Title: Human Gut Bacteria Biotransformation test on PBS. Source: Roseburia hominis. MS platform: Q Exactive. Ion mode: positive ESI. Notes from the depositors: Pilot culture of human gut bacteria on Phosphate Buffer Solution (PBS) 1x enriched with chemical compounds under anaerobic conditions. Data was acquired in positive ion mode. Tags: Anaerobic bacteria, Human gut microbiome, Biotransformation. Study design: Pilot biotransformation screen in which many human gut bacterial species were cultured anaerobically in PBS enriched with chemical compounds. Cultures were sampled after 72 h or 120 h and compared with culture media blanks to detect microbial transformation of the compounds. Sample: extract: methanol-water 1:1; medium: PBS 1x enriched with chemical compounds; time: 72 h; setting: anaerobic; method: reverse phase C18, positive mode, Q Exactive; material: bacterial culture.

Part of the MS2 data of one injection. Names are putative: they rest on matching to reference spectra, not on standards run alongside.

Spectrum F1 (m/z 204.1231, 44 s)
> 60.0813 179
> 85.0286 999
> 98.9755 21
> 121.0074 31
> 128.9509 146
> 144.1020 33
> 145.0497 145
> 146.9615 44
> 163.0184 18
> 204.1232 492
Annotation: The ion is C9H18NO4+. Likely class: Carboxylic acids and derivatives.

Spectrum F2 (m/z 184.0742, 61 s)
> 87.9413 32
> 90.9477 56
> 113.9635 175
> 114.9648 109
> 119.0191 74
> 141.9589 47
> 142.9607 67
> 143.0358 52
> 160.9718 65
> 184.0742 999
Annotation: Not annotated.

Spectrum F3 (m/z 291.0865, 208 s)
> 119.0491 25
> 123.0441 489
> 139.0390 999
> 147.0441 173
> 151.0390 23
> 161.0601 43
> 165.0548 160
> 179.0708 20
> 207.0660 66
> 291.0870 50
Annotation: Level 2: epicatechin | C15H14O6 | [M+H]+ | Oc1cc(O)c2c(c1)OC(c1ccc(O)c(O)c1)C(O)C2 The spectrum does not separate it from 3`,4,4`,5,7-Pentahydroxyflavan (Oc1cc(O)c2c(c1)OC(c1ccc(O)c(O)c1)CC2O). Class: Flavonoids.

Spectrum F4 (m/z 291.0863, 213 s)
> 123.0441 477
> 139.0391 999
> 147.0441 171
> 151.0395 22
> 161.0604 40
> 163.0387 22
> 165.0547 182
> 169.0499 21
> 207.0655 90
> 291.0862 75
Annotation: [M+H]+, C15H14O6, Oc1cc(O)c2c(c1)OC(c1ccc(O)c(O)c1)C(O)C2, epicatechin [level 2] Alternative with the same formula: 3`,4,4`,5,7-Pentahydroxyflavan (Oc1cc(O)c2c(c1)OC(c1ccc(O)c(O)c1)CC2O). Class: Phenylpropanoids and polyketides / Flavonoids.

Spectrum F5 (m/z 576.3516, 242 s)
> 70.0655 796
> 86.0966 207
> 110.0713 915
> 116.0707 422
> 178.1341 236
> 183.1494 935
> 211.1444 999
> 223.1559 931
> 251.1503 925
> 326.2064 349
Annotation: C28H46N7O6+; most likely C28H45N7O6 as [M+H]+. No structure assigned. Likely class: Polypeptides.
Ranked candidates for C28H45N7O6 [M+H]+: CC(C)CC(NC(=O)C1CCCN1C(=O)C(CC(C)C)NC(=O)C(N)Cc1cnc[nH]1)C(=O)N1CCCC1C(=O)O: 30%; CC(C)CC(N)C(=O)NC(Cc1cnc[nH]1)C(=O)N1CCCC1C(=O)NC(CC(C)C)C(=O)N1CCCC1C(=O)O (in silico): 4%; other: 66%

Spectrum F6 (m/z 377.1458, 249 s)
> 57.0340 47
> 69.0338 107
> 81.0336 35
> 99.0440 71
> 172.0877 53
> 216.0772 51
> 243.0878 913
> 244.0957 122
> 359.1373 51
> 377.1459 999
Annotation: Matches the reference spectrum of Riboflavin. Formula C17H20N4O6, ion [M+H]+, structure C(O)(CO)C(O)C(O)Cn1c2nc(=O)[nH]c(=O)c-2nc2cc(C)c(C)cc21. Class: Organoheterocyclic compounds > Pteridines and derivatives.

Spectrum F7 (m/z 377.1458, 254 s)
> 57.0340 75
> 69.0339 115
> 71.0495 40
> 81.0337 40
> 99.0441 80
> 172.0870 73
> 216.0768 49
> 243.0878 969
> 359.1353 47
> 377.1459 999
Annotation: C17H20N4O6, seen as [M+H]+. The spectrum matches Riboflavin, c1c(C)c(C)cc2c1nc1c(=O)[nH]c(=O)nc-1n2CC(O)C(O)C(O)CO (MSI level 2). Class: Pteridines and derivatives.

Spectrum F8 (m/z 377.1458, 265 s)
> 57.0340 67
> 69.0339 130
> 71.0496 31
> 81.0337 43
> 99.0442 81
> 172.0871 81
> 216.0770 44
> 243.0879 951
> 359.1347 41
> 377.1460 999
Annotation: [M+H]+, C17H20N4O6, Cc1cc2nc3c(=O)[nH]c(=O)nc-3n(CC(O)C(O)C(O)CO)c2cc1C, Riboflavin [level 2]. Belongs to Pteridines and derivatives.

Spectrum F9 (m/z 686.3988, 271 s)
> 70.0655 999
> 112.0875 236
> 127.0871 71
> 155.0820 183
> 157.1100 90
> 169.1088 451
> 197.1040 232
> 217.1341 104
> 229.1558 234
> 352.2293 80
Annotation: The ion is C33H52N9O7+. Likely class: Polypeptides.

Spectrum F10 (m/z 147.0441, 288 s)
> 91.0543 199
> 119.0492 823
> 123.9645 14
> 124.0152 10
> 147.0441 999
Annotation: The ion is C9H7O2+.

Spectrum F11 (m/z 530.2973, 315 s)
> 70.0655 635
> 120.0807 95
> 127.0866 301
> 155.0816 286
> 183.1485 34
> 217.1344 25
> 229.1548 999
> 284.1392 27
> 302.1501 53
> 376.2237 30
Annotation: C27H40N5O6+; most likely C27H39N5O6 as [M+H]+. No structure assigned. Likely class: Polypeptides.
Ranked candidates for C27H39N5O6 [M+H]+: CCC(C)C(NC(=O)C1CCCN1C(=O)C(Cc1ccccc1)NC(=O)C1CCCN1C(=O)CN)C(=O)O: 49%; CC(C)CC(NC(=O)C1CCCN1C(=O)C(Cc1ccccc1)NC(=O)C1CCCN1C(=O)CN)C(=O)O: 21%; other: 30%

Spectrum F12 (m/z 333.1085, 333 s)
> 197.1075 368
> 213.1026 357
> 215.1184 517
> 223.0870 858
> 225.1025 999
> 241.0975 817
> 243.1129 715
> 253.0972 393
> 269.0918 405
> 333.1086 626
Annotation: C16H17N2O6+; most likely C16H16N2O6 as [M+H]+. No structure assigned.
